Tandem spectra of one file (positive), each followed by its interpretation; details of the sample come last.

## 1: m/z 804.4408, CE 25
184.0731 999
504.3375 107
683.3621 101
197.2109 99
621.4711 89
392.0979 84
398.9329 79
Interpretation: No annotation. RT = 9.8 min

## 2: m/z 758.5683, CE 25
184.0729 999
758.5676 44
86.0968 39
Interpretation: [M+H]+ of PC 34:2, C42H80NO8P. (p = 0.99). RT = 9.9 min.
Peak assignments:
  184.0729: C5H15NO4P+
  758.5676: C42H81NO8P+ (precursor)

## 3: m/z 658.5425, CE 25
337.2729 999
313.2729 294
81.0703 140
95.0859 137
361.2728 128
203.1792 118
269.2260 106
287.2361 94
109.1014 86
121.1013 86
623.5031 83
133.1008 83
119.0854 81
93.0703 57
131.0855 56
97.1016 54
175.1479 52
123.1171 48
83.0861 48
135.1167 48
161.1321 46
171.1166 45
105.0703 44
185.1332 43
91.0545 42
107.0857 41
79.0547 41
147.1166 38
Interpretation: Level 3: DG 18:2_20:4 | C41H68O5 | [M+NH4]+. RT = 9.8 min.
Peak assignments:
  79.0547: C6H7+
  81.0703: C6H9+
  83.0861: C6H11+
  91.0545: C7H7+
  93.0703: C7H9+
  95.0859: C7H11+
  97.1016: C7H13+
  105.0703: C8H9+
  107.0857: C8H11+
  109.1014: C8H13+
  119.0854: C9H11+
  121.1013: C9H13+
  123.1171: C9H15+
  131.0855: C10H11+
  133.1008: C10H13+
  135.1167: C10H15+
  161.1321: C12H17+
  171.1166: C13H15+
  175.1479: C13H19+
  185.1332: C14H17+
  203.1792: C15H23+
  269.2260: C20H29+
  287.2361: C20H31O+
  313.2729: C19H37O3+
  337.2729: C21H37O3+
  361.2728: C23H37O3+
  623.5031: C41H67O4+ (loss of H2O + NH3)

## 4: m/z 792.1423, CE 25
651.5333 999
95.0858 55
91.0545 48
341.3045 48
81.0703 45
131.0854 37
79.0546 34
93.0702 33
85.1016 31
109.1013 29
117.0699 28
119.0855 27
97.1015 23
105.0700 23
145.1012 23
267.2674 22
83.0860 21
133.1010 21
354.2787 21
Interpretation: No annotation. RT = 9.9 min

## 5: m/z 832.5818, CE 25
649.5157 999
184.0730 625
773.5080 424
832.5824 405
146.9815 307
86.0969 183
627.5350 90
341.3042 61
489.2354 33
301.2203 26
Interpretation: C46H84NNaO8P+; most likely C46H84NO8P as [M+Na]+. No structure assigned. (p = 0.97). RT = 9.9 min.
Peak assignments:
  86.0969: C5H12N+
  146.9815: C2H5NaO4P+
  341.3042: C21H41O3+
  773.5080: C43H75NaO8P+ (loss of C3H9N)
  832.5824: C46H84NNaO8P+ (precursor)

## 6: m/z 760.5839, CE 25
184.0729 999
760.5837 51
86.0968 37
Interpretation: C42H83NO8P+; most likely C42H82NO8P as [M+H]+. No structure assigned. Class: Glycerophospholipids. (p = 0.94). RT = 9.9 min.
Peak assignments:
  184.0729: C5H15NO4P+
  760.5837: C42H83NO8P+ (precursor)

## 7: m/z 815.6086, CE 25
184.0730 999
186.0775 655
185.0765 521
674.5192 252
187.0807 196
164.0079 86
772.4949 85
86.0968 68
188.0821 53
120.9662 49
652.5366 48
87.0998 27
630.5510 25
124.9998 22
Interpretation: Unassigned. RT = 9.8 min

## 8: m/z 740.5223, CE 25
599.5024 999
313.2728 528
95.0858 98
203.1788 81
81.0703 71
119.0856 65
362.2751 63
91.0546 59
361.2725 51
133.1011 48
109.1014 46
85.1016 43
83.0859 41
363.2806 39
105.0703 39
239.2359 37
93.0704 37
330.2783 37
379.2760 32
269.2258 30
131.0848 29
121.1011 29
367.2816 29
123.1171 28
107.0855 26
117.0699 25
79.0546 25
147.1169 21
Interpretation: Level 3: PE 36:4 | C41H74NO8P | [M+H]+. Only the total of carbons and double bonds is known. RT = 9.9 min.
Peak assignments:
  81.0703: C6H9+
  83.0859: C6H11+
  85.1016: C6H13+
  91.0546: C7H7+
  95.0858: C7H11+
  109.1014: C8H13+
  119.0856: C9H11+
  133.1011: C10H13+
  203.1788: C15H23+
  599.5024: C39H67O4+

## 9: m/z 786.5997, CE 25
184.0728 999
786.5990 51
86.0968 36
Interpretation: The ion is C44H85NO8P+. Class: Glycerophospholipids. (p = 1.00). RT = 9.9 min.
Peak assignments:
  184.0728: C5H15NO4P+
  786.5990: C44H85NO8P+ (precursor)

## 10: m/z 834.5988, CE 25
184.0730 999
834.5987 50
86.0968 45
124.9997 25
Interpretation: C48H85NO8P+; most likely C48H84NO8P as [M+H]+. No structure assigned. Class: Glycerophospholipids. (p = 1.00). RT = 9.8 min.
Peak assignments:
  86.0968: C5H12N+
  184.0730: C5H15NO4P+
  834.5987: C48H85NO8P+ (precursor)

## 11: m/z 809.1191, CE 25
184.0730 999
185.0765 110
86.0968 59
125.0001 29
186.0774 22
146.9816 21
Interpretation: Not annotated. RT = 9.8 min

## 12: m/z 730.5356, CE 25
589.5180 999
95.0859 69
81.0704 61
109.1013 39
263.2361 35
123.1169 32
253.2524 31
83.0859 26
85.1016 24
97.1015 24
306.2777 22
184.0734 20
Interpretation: [M+H]+ of PE 35:2, C40H76NO8P (rule-based lipid annotation). RT = 9.8 min.
Peak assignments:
  81.0704: C6H9+
  95.0859: C7H11+
  589.5180: C38H69O4+

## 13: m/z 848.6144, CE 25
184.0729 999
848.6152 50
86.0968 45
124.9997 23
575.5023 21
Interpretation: C49H87NO8P+; most likely C49H86NO8P as [M+H]+. No structure assigned. Class: Glycerophospholipids. (p = 0.97). RT = 9.9 min.
Peak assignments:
  86.0968: C5H12N+
  184.0729: C5H15NO4P+
  848.6152: C49H87NO8P+ (precursor)

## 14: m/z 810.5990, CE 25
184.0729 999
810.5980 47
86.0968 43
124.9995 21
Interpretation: C46H85NO8P+; most likely C46H84NO8P as [M+H]+. No structure assigned. Class: Glycerophospholipids. (p = 1.00). RT = 9.9 min.
Peak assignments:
  86.0968: C5H12N+
  184.0729: C5H15NO4P+
  810.5980: C46H85NO8P+ (precursor)

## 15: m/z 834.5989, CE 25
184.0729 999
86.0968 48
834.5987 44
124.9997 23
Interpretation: C48H85NO8P+; most likely C48H84NO8P as [M+H]+. No structure assigned. (p = 1.00). RT = 9.9 min.
Peak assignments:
  86.0968: C5H12N+
  184.0729: C5H15NO4P+
  834.5987: C48H85NO8P+ (precursor)

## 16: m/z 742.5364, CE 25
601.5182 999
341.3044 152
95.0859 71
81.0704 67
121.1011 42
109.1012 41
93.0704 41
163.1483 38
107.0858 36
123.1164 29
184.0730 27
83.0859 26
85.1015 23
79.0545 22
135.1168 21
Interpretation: [M+H]+ of PE 36:3, C41H76NO8P (rule-based lipid annotation). RT = 9.8 min.
Peak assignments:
  81.0704: C6H9+
  93.0704: C7H9+
  95.0859: C7H11+
  109.1012: C8H13+
  121.1011: C9H13+
  341.3044: C21H41O3+
  601.5182: C39H69O4+

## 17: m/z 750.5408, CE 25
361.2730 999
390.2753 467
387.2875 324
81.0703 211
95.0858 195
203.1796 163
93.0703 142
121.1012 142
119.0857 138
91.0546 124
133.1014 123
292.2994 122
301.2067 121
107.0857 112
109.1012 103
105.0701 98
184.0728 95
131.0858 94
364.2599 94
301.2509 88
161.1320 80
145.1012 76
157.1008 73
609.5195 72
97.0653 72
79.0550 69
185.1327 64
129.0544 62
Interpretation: The ion is C43H77NO7P+. Class: Glycerophospholipids. (p = 1.00). RT = 9.8 min.
Peak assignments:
  79.0550: C6H7+
  81.0703: C6H9+
  91.0546: C7H7+
  93.0703: C7H9+
  95.0858: C7H11+
  97.0653: C6H9O+
  105.0701: C8H9+
  107.0857: C8H11+
  109.1012: C8H13+
  119.0857: C9H11+
  121.1012: C9H13+
  129.0544: C6H9O3+
  131.0858: C10H11+
  133.1014: C10H13+
  145.1012: C11H13+
  157.1008: C12H13+
  161.1320: C12H17+
  184.0728: C5H15NO4P+
  185.1327: C14H17+
  203.1796: C15H23+
  292.2994: C20H38N+
  361.2730: C23H37O3+
  390.2753: C24H38O4+•

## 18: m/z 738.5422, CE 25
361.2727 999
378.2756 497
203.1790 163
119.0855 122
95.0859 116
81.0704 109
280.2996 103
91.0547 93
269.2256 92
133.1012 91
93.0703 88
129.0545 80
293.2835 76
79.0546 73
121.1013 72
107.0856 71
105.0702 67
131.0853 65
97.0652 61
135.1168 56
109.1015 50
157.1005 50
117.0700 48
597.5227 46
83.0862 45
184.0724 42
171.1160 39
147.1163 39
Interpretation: The ion is C42H77NO7P+. Class: Glycerophospholipids. (p = 1.00). RT = 9.9 min.
Peak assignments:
  79.0546: C6H7+
  81.0704: C6H9+
  83.0862: C6H11+
  91.0547: C7H7+
  93.0703: C7H9+
  95.0859: C7H11+
  97.0652: C6H9O+
  105.0702: C8H9+
  107.0856: C8H11+
  109.1015: C8H13+
  117.0700: C9H9+
  119.0855: C9H11+
  121.1013: C9H13+
  129.0545: C6H9O3+
  131.0853: C10H11+
  133.1012: C10H13+
  135.1168: C10H15+
  203.1790: C15H23+
  269.2256: C20H29+
  280.2996: C19H38N+
  293.2835: C20H37O+
  361.2727: C23H37O3+
  378.2756: C23H38O4+•
  597.5227: C40H69O3+

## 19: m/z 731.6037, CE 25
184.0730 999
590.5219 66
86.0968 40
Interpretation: The ion is C41H84N2O6P+. Class: Sphingolipids. (p = 1.00). RT = 9.8 min.
Peak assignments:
  86.0968: C5H12N+
  184.0730: C5H15NO4P+

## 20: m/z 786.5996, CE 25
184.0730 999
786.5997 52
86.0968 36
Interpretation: The ion is C44H85NO8P+. (p = 1.00). RT = 9.8 min.
Peak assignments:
  184.0730: C5H15NO4P+
  786.5997: C44H85NO8P+ (precursor)

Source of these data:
Organism or sample type: Mus musculus
Mass spectrometer: Thermo Q Exactive Plus Orbitrap
Genotype: wild type
Time: 3 h NAC
Treatment: 24 h fasting then N-acetylcysteine
Method: positive mode, reversed phase C18
Material: liver
Run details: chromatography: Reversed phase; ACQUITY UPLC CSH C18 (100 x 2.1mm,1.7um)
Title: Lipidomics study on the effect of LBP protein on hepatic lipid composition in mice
